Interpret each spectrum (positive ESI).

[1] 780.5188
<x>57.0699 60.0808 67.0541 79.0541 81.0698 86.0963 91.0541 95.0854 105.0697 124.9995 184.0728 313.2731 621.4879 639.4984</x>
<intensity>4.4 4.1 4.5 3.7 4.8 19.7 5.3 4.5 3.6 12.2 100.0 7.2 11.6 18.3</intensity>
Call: Ion formula C43H75NO9P+; adduct and structure open. Confidence 0.95. Retention 460 s. CE 32.
Peaks:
- 639.4984 = C41H67O5+
- 313.2731 = C19H37O3+
- 184.0728 = C5H15NO4P+
- 124.9995 = C2H6O4P+
- 95.0854 = C7H11+
- 91.0541 = C7H7+
- 86.0963 = C5H12N+
- 81.0698 = C6H9+
- 67.0541 = C5H7+
- 60.0808 = C3H10N+
- 57.0699 = C4H9+

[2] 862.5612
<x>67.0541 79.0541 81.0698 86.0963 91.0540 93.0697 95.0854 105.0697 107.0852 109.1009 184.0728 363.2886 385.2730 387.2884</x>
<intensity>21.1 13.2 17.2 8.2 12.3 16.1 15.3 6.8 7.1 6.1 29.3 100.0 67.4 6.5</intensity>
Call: Ion C48H81NO10P+, likely [M+H]+ of C48H80NO10P; structure open. Confidence 0.91. Retention 460 s. CE 32.
Peaks:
- 387.2884 = C25H39O3+
- 363.2886 = C23H39O3+
- 184.0728 = C5H15NO4P+
- 109.1009 = C8H13+
- 107.0852 = C8H11+
- 105.0697 = C8H9+
- 95.0854 = C7H11+
- 93.0697 = C7H9+
- 91.0540 = C7H7+
- 86.0963 = C5H12N+
- 81.0698 = C6H9+
- 79.0541 = C6H7+
- 67.0541 = C5H7+

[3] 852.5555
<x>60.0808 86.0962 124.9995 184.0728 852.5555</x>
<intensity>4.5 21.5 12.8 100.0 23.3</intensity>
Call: [M+H]+ of PC 42:11, C50H78NO8P (rule-based lipid annotation). Retention 460 s. CE 32.
Peaks:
- 852.5555 = C50H79NO8P+ precursor
- 184.0728 = C5H15NO4P+
- 124.9995 = C2H6O4P+
- 86.0962 = C5H12N+
- 60.0808 = C3H10N+

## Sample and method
Organism or sample type: Mus musculus
Acquired on: Thermo Q Exactive HF hybrid Orbitrap
Run details: material: liver; medium: standard chow diet
Project: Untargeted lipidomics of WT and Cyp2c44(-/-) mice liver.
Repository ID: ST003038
